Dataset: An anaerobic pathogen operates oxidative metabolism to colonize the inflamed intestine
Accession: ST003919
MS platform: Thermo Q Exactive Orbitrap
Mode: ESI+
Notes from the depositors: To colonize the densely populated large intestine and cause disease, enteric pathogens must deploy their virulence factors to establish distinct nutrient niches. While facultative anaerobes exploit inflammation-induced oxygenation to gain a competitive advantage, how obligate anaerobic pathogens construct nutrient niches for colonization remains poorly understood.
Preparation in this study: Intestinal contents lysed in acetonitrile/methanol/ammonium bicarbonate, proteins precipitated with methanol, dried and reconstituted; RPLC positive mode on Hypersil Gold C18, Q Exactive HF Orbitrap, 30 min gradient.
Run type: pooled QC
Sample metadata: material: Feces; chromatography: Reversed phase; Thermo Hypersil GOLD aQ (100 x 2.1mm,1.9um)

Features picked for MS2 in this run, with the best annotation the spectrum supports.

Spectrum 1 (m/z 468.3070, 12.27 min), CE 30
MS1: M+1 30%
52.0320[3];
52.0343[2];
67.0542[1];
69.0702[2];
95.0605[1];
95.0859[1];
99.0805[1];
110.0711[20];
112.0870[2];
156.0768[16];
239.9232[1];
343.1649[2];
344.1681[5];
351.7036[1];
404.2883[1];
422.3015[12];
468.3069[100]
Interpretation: C24H42N3O6+; most likely C24H41N3O6 as [M+H]+. No structure assigned.
Peak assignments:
  67.0542 C5H7+
  69.0702 C5H9+
  95.0605 C5H7N2+
  95.0859 C7H11+
  99.0805 C6H11O+
  110.0711 C5H8N3+
  112.0870 C5H10N3+
  156.0768 C6H10N3O2+
  422.3015 C23H40N3O4+ (CH2O2 lost)
  468.3069 precursor

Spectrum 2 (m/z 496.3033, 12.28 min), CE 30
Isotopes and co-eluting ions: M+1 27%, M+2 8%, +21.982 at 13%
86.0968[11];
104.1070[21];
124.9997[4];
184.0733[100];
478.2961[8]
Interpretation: Lipid PC 15:0 (C23H46NO8P, [M+H]+); chains and positions are not fixed.
Peak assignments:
  86.0968 C5H12N+
  104.1070 C5H14NO+
  184.0733 C5H15NO4P+

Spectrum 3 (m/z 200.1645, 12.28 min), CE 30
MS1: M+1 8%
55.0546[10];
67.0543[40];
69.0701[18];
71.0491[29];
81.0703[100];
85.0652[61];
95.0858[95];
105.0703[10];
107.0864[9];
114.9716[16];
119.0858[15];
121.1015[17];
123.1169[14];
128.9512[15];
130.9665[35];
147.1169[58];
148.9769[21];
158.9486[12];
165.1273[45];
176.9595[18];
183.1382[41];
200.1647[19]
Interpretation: The ion is C11H22NO2+.
Peak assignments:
  55.0546 C4H7+ (C7H15NO2 lost)
  67.0543 C5H7+ (C6H15NO2 lost)
  69.0701 C5H9+ (C6H13NO2 lost)
  71.0491 C4H7O+ (C7H15NO lost)
  81.0703 C6H9+ (C5H13NO2 lost)
  85.0652 C5H9O+ (C6H13NO lost)
  95.0858 C7H11+ (C4H11NO2 lost)
  105.0703 C8H9+ (C3H13NO2 lost)
  107.0864 C8H11+ (C3H11NO2 lost)
  119.0858 C9H11+ (C2H11NO2 lost)
  121.1015 C9H13+ (C2H9NO2 lost)
  123.1169 C9H15+ (C2H7NO2 lost)
  147.1169 C11H15+ (2 H2O + NH3 lost)
  165.1273 C11H17O+ (H2O + NH3 lost)
  183.1382 C11H19O2+ (NH3 lost)
  200.1647 precursor

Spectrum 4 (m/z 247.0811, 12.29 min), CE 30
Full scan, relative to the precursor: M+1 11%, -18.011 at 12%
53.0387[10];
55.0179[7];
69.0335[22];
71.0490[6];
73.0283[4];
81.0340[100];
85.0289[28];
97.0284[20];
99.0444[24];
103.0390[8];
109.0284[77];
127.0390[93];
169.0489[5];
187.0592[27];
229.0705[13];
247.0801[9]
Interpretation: The ion is C10H15O7+.
Peak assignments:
  53.0387 C4H5+ (C6H10O7 lost)
  55.0179 C3H3O+ (C7H12O6 lost)
  69.0335 C4H5O+ (C6H10O6 lost)
  71.0490 C4H7O+ (C6H8O6 lost)
  73.0283 C3H5O2+ (C7H10O5 lost)
  81.0340 C5H5O+ (C5H10O6 lost)
  85.0289 C4H5O2+ (C6H10O5 lost)
  97.0284 C5H5O2+ (C5H10O5 lost)
  99.0444 C5H7O2+ (C5H8O5 lost)
  103.0390 C4H7O3+ (C6H8O4 lost)
  109.0284 C6H5O2+ (C4H10O5 lost)
  127.0390 C6H7O3+ (C4H8O4 lost)
  169.0489 C8H9O4+ (C2H6O3 lost)
  229.0705 C10H13O6+ (H2O lost)
  247.0801 precursor

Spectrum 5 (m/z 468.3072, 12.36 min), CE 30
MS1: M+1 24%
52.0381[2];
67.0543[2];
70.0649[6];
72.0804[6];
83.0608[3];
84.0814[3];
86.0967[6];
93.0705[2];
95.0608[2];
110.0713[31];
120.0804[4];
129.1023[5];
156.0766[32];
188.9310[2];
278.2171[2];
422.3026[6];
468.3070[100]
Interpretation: Ion C24H42N3O6+; neutral C24H41N3O6, RDBE 6; structure open.
Peak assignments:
  67.0543 C5H7+
  70.0649 C4H8N+
  72.0804 C4H10N+
  83.0608 C4H7N2+
  84.0814 C5H10N+
  86.0967 C5H12N+
  93.0705 C7H9+
  95.0608 C5H7N2+
  110.0713 C5H8N3+
  120.0804 C8H10N+
  129.1023 C6H13N2O+
  156.0766 C6H10N3O2+
  422.3026 C23H40N3O4+ (CH2O2 lost)
  468.3070 precursor

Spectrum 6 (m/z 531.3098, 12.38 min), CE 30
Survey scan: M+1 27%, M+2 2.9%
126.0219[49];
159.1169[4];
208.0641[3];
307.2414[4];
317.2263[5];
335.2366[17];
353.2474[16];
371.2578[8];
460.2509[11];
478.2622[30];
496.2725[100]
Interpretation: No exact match. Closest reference: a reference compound, CC(CCC(=O)O)C1CCC2C3C(O)CC4CC(NCCS(=O)(=O)O)CCC4(C)C3CCC12C ([M+NH4]+ 517.3306), shifted by +13.9793 (+O -H2). Ion C26H47N2O7S+, neutral C26H43NO7S. Reads as CH2 oxidized to a carbonyl. The scaffold is a hypothesis.
Peak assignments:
  126.0219 C2H8NO3S+
  159.1169 C12H15+
  371.2578 C24H35O3+ (C2H12N2O4S lost)
  460.2509 C26H38NO4S+ (H9NO3 lost)
  478.2622 C26H40NO5S+ (2 H2O + NH3 lost)
  496.2725 C26H42NO6S+ (H2O + NH3 lost)

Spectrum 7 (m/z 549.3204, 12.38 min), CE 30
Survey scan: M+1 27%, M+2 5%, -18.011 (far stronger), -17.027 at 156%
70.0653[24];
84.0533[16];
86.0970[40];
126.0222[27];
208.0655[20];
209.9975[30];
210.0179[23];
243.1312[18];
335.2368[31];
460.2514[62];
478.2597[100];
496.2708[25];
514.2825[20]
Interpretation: C26H49N2O8S+; most likely C26H45NO8S as [M+NH4]+. No structure assigned.
Possible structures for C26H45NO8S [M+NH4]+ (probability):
  CC(CCC(=O)NCCS(=O)(=O)O)C1CCC2C3C(O)CC4C(O)C(O)CCC4(C)C3CC(O)C12C: 6%
  CC(CCC(=O)NCCS(=O)(=O)O)C1CCC2(O)C3C(O)CC4CC(O)CC(O)C4(C)C3CCC12C: 4%
  other: 90%
Peak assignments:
  70.0653 C4H8N+
  86.0970 C5H12N+
  126.0222 C2H8NO3S+
  209.9975 C9H6O4S+•
  460.2514 C26H38NO4S+ (H11NO4 lost)
  514.2825 C26H44NO7S+ (H2O + NH3 lost)

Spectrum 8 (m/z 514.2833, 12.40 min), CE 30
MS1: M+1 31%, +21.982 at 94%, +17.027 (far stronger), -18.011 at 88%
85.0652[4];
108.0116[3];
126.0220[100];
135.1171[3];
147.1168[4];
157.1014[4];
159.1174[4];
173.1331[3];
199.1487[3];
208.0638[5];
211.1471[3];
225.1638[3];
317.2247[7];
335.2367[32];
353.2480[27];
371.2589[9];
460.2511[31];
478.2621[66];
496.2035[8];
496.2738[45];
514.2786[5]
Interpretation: The ion is C26H44NO7S+.
Peak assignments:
  126.0220 C2H8NO3S+
  157.1014 C12H13+
  159.1174 C12H15+
  208.0638 C7H14NO4S+
  335.2367 C24H31O+ (C2H13NO6S lost)
  353.2480 C24H33O2+ (C2H11NO5S lost)
  371.2589 C24H35O3+ (C2H9NO4S lost)
  460.2511 C26H38NO4S+ (3 H2O lost)
  478.2621 C26H40NO5S+ (2 H2O lost)
  496.2738 C26H42NO6S+ (H2O lost)
  514.2786 precursor

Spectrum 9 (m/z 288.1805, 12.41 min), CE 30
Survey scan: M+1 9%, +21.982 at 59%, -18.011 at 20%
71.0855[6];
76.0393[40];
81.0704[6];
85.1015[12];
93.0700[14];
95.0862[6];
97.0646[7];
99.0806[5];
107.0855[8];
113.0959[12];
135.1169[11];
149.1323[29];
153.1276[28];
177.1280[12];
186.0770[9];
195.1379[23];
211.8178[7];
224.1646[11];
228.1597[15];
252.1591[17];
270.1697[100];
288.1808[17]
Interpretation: C14H26NO5+; most likely C14H25NO5 as [M+H]+. No structure assigned.
Peak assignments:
  71.0855 C5H11+
  76.0393 C2H6NO2+
  81.0704 C6H9+
  85.1015 C6H13+
  93.0700 C7H9+ (C7H17NO5 lost)
  95.0862 C7H11+ (C7H15NO5 lost)
  97.0646 C6H9O+ (C8H17NO4 lost)
  99.0806 C6H11O+ (C8H15NO4 lost)
  107.0855 C8H11+ (C6H15NO5 lost)
  113.0959 C7H13O+ (C7H13NO4 lost)
  135.1169 C10H15+ (C4H11NO5 lost)
  149.1323 C11H17+ (C3H9NO5 lost)
  153.1276 C10H17O+ (C4H9NO4 lost)
  177.1280 C12H17O+ (C2H9NO4 lost)
  186.0770 C8H12NO4+ (C6H14O lost)
  195.1379 C12H19O2+ (C2H7NO3 lost)
  224.1646 C13H22NO2+ (CH2O2 + H2O lost)
  228.1597 C12H22NO3+ (C2H4O2 lost)
  252.1591 C14H22NO3+ (2 H2O lost)
  270.1697 C14H24NO4+ (H2O lost)
  288.1808 precursor

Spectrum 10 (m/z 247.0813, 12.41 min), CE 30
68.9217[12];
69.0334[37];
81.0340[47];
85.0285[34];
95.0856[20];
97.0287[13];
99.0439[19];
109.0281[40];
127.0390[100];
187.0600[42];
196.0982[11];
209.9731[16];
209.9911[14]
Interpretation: The ion is C10H15O7+.
Possible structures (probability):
  CC(=O)OC1C2COC(O2)C(OC(C)=O)C1O as [M+H]+: 9%
  cellulose acetate, CC(=O)OCC1OC(O)C(OC(C)=O)C(O)C1O as [M+H-H2O]+: 5%
  CC(=O)OC1C2OCC(O2)C(O)C1OC(C)=O as [M+H]+: 4%
  CC(=O)OCC1OC(O)(COC(C)=O)C(O)C1O as [M+H-H2O]+: 4%
  other: 78%
Peak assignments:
  69.0334 C4H5O+ (C6H10O6 lost)
  81.0340 C5H5O+ (C5H10O6 lost)
  85.0285 C4H5O2+ (C6H10O5 lost)
  95.0856 C7H11+ (C3H4O7 lost)
  97.0287 C5H5O2+ (C5H10O5 lost)
  99.0439 C5H7O2+ (C5H8O5 lost)
  109.0281 C6H5O2+ (C4H10O5 lost)
  127.0390 C6H7O3+ (C4H8O4 lost)
  187.0600 C8H11O5+ (C2H4O2 lost)

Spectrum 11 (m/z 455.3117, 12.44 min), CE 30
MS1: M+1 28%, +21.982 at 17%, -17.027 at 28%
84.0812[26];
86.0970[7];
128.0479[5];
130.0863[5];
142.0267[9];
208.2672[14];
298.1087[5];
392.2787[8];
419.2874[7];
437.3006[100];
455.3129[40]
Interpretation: C24H43N2O6+; most likely C24H42N2O6 as [M+H]+. No structure assigned.
Peak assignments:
  84.0812 C5H10N+
  86.0970 C5H12N+
  130.0863 C6H12NO2+
  392.2787 C23H38NO4+ (CH5NO2 lost)
  437.3006 C24H41N2O5+ (H2O lost)
  455.3129 precursor

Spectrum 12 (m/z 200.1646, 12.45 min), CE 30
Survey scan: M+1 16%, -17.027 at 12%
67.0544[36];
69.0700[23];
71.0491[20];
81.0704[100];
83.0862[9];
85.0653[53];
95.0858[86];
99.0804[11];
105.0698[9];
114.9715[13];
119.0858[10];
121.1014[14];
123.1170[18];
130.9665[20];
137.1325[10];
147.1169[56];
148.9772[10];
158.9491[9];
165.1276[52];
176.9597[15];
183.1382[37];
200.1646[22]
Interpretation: The ion is C11H22NO2+.
Peak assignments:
  67.0544 C5H7+ (C6H15NO2 lost)
  69.0700 C5H9+ (C6H13NO2 lost)
  71.0491 C4H7O+ (C7H15NO lost)
  81.0704 C6H9+ (C5H13NO2 lost)
  83.0862 C6H11+ (C5H11NO2 lost)
  85.0653 C5H9O+ (C6H13NO lost)
  95.0858 C7H11+ (C4H11NO2 lost)
  99.0804 C6H11O+ (C5H11NO lost)
  105.0698 C8H9+ (C3H13NO2 lost)
  119.0858 C9H11+ (C2H11NO2 lost)
  121.1014 C9H13+ (C2H9NO2 lost)
  123.1170 C9H15+ (C2H7NO2 lost)
  137.1325 C10H17+ (CH5NO2 lost)
  147.1169 C11H15+ (2 H2O + NH3 lost)
  165.1276 C11H17O+ (H2O + NH3 lost)
  183.1382 C11H19O2+ (NH3 lost)
  200.1646 precursor

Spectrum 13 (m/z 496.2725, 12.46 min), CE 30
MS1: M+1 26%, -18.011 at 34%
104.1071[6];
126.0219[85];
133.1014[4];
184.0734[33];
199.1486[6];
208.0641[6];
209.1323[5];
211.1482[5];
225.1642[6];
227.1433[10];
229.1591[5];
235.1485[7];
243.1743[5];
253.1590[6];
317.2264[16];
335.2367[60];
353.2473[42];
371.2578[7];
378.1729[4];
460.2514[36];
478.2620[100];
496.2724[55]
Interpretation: [M+H]+ of C26H41NO6S; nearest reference CC(CCC(=O)NCCS(=O)(=O)O)C1CCC2C3C=CC4CC(=O)CCC4(C)C3CC(O)C12C, or a close isomer. May be an in-source fragment of 8.
Peak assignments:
  126.0219 C2H8NO3S+
  133.1014 C10H13+
  184.0734 C9H12O4+•
  199.1486 C15H19+
  208.0641 C7H14NO4S+
  209.1323 C16H17+
  211.1482 C16H19+
  225.1642 C17H21+
  227.1433 C16H19O+
  229.1591 C16H21O+
  243.1743 C17H23O+
  317.2264 C24H29+ (C2H13NO6S lost)
  335.2367 C24H31O+ (C2H11NO5S lost)
  353.2473 C24H33O2+ (C2H9NO4S lost)
  460.2514 C26H38NO4S+ (2 H2O lost)
  478.2620 C26H40NO5S+ (H2O lost)
  496.2724 precursor

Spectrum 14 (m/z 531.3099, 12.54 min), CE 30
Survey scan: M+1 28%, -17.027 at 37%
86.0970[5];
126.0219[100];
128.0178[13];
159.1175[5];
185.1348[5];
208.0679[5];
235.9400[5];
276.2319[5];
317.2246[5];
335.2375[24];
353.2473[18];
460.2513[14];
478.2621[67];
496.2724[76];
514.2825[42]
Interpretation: C26H47N2O7S+; most likely C26H43NO7S as [M+NH4]+. No structure assigned.
Possible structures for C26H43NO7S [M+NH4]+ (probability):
  CC(CCC(=O)NCCS(=O)(=O)O)C1CCC2C3C(=O)C(O)C4CC(O)CCC4(C)C3CCC12C (in silico): 14%
  7-oxo-taurodeoxycholate, CC(CCC(=O)NCCS(=O)(=O)O)C1CCC2C3C(=O)CC4CC(O)CCC4(C)C3CC(O)C12C: 14%
  other: 72%
Peak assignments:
  86.0970 C5H12N+
  126.0219 C2H8NO3S+
  159.1175 C12H15+
  276.2319 C18H30NO+
  460.2513 C26H38NO4S+ (H9NO3 lost)
  478.2621 C26H40NO5S+ (2 H2O + NH3 lost)
  496.2724 C26H42NO6S+ (H2O + NH3 lost)
  514.2825 C26H44NO7S+ (NH3 lost)

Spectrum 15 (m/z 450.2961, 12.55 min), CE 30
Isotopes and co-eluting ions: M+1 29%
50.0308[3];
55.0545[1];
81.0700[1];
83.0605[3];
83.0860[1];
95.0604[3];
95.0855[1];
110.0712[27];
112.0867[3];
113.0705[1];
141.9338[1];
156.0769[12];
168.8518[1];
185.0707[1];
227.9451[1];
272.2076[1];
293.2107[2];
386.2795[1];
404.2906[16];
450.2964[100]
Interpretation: C24H40N3O5+; most likely C24H39N3O5 as [M+H]+. No structure assigned.
Peak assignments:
  81.0700 C6H9+
  83.0605 C4H7N2+
  95.0604 C5H7N2+
  110.0712 C5H8N3+
  112.0867 C5H10N3+
  113.0705 C5H9N2O+
  156.0769 C6H10N3O2+
  293.2107 C18H29O3+ (C6H11N3O2 lost)
  386.2795 C23H36N3O2+ (CH2O2 + H2O lost)
  404.2906 C23H38N3O3+ (CH2O2 lost)
  450.2964 precursor

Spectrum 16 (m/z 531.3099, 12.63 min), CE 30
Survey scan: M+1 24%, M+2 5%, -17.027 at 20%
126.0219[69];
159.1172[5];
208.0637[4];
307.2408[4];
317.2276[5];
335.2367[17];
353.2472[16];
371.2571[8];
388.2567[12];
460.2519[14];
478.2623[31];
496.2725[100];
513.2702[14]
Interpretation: Level 3: related to the [M+NH4]+ ion of a known compound, CC(CCC(=O)O)C1CCC2C3C(O)CC4CC(NCCS(=O)(=O)O)CCC4(C)C3CCC12C, with +O -H2 (+13.9793 Da). Formula C26H43NO7S, [M+NH4]+. The link is tentative.
Peak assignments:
  126.0219 C2H8NO3S+
  159.1172 C12H15+
  371.2571 C24H35O3+ (C2H12N2O4S lost)
  460.2519 C26H38NO4S+ (H9NO3 lost)
  478.2623 C26H40NO5S+ (2 H2O + NH3 lost)
  496.2725 C26H42NO6S+ (H2O + NH3 lost)

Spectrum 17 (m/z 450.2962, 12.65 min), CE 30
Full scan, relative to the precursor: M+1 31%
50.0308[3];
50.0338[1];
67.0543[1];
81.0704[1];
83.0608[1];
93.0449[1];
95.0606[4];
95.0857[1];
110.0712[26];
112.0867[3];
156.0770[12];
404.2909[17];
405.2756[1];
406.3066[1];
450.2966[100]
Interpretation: C24H40N3O5+; most likely C24H39N3O5 as [M+H]+. No structure assigned.
Peak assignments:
  81.0704 C6H9+
  83.0608 C4H7N2+
  95.0606 C5H7N2+
  95.0857 C7H11+
  110.0712 C5H8N3+
  112.0867 C5H10N3+
  156.0770 C6H10N3O2+
  404.2909 C23H38N3O3+ (CH2O2 lost)
  405.2756 C23H37N2O4+ (CH3NO lost)
  406.3066 C23H40N3O3+ (CO2 lost)
  450.2966 precursor

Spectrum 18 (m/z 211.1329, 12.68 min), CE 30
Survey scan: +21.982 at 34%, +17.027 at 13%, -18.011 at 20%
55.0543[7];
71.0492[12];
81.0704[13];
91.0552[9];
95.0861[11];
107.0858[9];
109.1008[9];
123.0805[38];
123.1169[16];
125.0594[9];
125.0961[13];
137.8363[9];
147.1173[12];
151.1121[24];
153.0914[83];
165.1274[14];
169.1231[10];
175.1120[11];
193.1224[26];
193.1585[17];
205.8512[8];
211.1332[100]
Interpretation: C12H19O3+; most likely C12H18O3 as [M+H]+. No structure assigned.
Peak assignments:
  55.0543 C4H7+ (C8H12O3 lost)
  71.0492 C4H7O+ (C8H12O2 lost)
  81.0704 C6H9+ (C6H10O3 lost)
  91.0552 C7H7+ (C5H12O3 lost)
  95.0861 C7H11+ (C5H8O3 lost)
  107.0858 C8H11+ (C4H8O3 lost)
  109.1008 C8H13+ (C4H6O3 lost)
  123.0805 C8H11O+ (C4H8O2 lost)
  123.1169 C9H15+ (C3H4O3 lost)
  125.0594 C7H9O2+ (C5H10O lost)
  125.0961 C8H13O+ (C4H6O2 lost)
  147.1173 C11H15+ (CH2O2 + H2O lost)
  151.1121 C10H15O+ (C2H4O2 lost)
  153.0914 C9H13O2+ (C3H6O lost)
  165.1274 C11H17O+ (CH2O2 lost)
  169.1231 C10H17O2+ (C2H2O lost)
  175.1120 C12H15O+ (2 H2O lost)
  193.1224 C12H17O2+ (H2O lost)
  211.1332 precursor

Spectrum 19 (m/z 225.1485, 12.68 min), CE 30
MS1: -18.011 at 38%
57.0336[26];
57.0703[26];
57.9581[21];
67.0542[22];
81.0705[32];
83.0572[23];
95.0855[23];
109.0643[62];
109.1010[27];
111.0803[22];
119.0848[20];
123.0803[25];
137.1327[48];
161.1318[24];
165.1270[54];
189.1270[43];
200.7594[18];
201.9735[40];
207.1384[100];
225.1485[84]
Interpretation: The ion is C13H21O3+.
Peak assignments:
  57.0336 C3H5O+ (C10H16O2 lost)
  57.0703 C4H9+ (C9H12O3 lost)
  67.0542 C5H7+ (C8H14O3 lost)
  81.0705 C6H9+ (C7H12O3 lost)
  95.0855 C7H11+ (C6H10O3 lost)
  109.0643 C7H9O+ (C6H12O2 lost)
  109.1010 C8H13+ (C5H8O3 lost)
  111.0803 C7H11O+ (C6H10O2 lost)
  119.0848 C9H11+ (C4H10O3 lost)
  123.0803 C8H11O+ (C5H10O2 lost)
  137.1327 C10H17+ (C3H4O3 lost)
  161.1318 C12H17+ (CH2O2 + H2O lost)
  165.1270 C11H17O+ (C2H4O2 lost)
  189.1270 C13H17O+ (2 H2O lost)
  207.1384 C13H19O2+ (H2O lost)
  225.1485 precursor

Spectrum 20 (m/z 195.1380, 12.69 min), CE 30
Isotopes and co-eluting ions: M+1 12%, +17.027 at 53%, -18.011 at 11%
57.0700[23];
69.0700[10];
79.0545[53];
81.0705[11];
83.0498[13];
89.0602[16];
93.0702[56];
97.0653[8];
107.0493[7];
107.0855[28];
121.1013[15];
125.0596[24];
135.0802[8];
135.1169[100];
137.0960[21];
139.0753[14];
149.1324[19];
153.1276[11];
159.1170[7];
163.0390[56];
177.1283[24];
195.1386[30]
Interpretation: The ion is C12H19O2+.
Peak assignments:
  57.0700 C4H9+ (C8H10O2 lost)
  69.0700 C5H9+ (C7H10O2 lost)
  79.0545 C6H7+ (C6H12O2 lost)
  81.0705 C6H9+ (C6H10O2 lost)
  83.0498 C5H7O+ (C7H12O lost)
  93.0702 C7H9+ (C5H10O2 lost)
  97.0653 C6H9O+ (C6H10O lost)
  107.0493 C7H7O+ (C5H12O lost)
  107.0855 C8H11+ (C4H8O2 lost)
  121.1013 C9H13+ (C3H6O2 lost)
  125.0596 C7H9O2+ (C5H10 lost)
  135.0802 C9H11O+ (C3H8O lost)
  135.1169 C10H15+ (C2H4O2 lost)
  137.0960 C9H13O+ (C3H6O lost)
  139.0753 C8H11O2+ (C4H8 lost)
  149.1324 C11H17+ (CH2O2 lost)
  153.1276 C10H17O+ (C2H2O lost)
  159.1170 C12H15+ (2 H2O lost)
  177.1283 C12H17O+ (H2O lost)
  195.1386 precursor

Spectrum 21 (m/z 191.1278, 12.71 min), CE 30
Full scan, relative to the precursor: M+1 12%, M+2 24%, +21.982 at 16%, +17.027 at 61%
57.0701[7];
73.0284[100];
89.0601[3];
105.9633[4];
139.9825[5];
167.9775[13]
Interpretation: C9H19O4+; most likely C9H18O4 as [M+H]+. No structure assigned.
Possible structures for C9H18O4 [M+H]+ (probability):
  2-(2-butoxyethoxy)ethyl formate, CCCCOCCOCCOC=O: 26%
  other: 74%
Peak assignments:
  57.0701 C4H9+ (C5H10O4 lost)
  73.0284 C3H5O2+ (C6H14O2 lost)

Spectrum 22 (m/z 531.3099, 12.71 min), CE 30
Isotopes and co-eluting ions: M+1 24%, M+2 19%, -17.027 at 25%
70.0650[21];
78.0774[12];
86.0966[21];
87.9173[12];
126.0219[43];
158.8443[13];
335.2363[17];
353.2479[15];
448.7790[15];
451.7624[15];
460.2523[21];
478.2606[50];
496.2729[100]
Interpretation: C26H47N2O7S+; most likely C26H43NO7S as [M+NH4]+. No structure assigned. Likely class: Steroids and steroid derivatives.
Possible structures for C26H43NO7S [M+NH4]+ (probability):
  CC(CCC(=O)NCCS(=O)(=O)O)C1CCC2C3C(=O)C(O)C4CC(O)CCC4(C)C3CCC12C (in silico): 13%
  7-oxo-taurodeoxycholate, CC(CCC(=O)NCCS(=O)(=O)O)C1CCC2C3C(=O)CC4CC(O)CCC4(C)C3CC(O)C12C: 9%
  CC(CCC(=O)NCCS(=O)(=O)O)C1CCC2C3C(=O)CC4C(O)C(O)CCC4(C)C3CCC12C (in silico): 3%
  other: 75%
Peak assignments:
  70.0650 C4H8N+
  86.0966 C5H12N+
  126.0219 C2H8NO3S+
  460.2523 C26H38NO4S+ (H9NO3 lost)
  496.2729 C26H42NO6S+ (H2O + NH3 lost)

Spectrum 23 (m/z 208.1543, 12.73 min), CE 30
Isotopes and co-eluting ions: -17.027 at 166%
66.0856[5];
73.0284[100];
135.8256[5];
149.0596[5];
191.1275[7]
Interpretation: The ion is C9H22NO4+.
Peak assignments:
  73.0284 C3H5O2+ (C6H17NO2 lost)
  191.1275 C9H19O4+ (NH3 lost)

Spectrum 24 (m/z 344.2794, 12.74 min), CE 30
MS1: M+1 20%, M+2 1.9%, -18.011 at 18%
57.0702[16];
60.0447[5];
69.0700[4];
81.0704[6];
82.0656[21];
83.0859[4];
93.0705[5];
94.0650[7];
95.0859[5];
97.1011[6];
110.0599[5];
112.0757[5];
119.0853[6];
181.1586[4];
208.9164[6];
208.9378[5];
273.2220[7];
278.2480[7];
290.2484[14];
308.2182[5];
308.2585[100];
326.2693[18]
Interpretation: The ion is C19H38NO4+.
Peak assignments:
  57.0702 C4H9+
  60.0447 C2H6NO+
  69.0700 C5H9+
  81.0704 C6H9+
  82.0656 C5H8N+
  93.0705 C7H9+
  94.0650 C6H8N+
  95.0859 C7H11+
  97.1011 C7H13+
  110.0599 C6H8NO+
  112.0757 C6H10NO+
  119.0853 C9H11+
  273.2220 C19H29O+ (H9NO3 lost)
  278.2480 C18H32NO+ (CH6O3 lost)
  290.2484 C19H32NO+ (3 H2O lost)
  308.2585 C19H34NO2+ (2 H2O lost)
  326.2693 C19H36NO3+ (H2O lost)

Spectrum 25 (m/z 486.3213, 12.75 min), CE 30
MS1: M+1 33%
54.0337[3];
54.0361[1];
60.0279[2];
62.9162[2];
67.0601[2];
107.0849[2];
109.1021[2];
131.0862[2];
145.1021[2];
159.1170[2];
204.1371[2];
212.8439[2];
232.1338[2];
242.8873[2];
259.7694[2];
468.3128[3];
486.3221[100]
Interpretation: The ion is C29H44NO5+.
Possible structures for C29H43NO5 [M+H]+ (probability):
  Delaminomycin C, CCC(O)C(C)C=CC=CC(O)CC1C=CC2CC(C)CC(C)C2C1(C)C(O)=C1C(=O)CNC1=O: 34%
  CCC(O)C(C)C=CC=CC(O)CC1C=CC2CC(C)CC(C)C2C1(C)C(=O)C1C(=O)CNC1=O: 9%
  CC1CC(=O)C2CC(O)C3C(C)(CC45OC(=O)CC3(C)C4(C)CCC34CC(C)CC(CN35)O4)C2C1: 8%
  CC12CCC3C(CCC4(O)CC(O)CCC34C=NC3CCCCC3)C1(O)CCC2C1=CC(=O)OC1: 7%
  other: 42%
Peak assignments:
  54.0337 C3H4N+
  107.0849 C8H11+
  109.1021 C8H13+
  131.0862 C10H11+
  145.1021 C11H13+
  159.1170 C12H15+
  232.1338 C14H18NO2+
  468.3128 C29H42NO4+ (H2O lost)
  486.3221 precursor
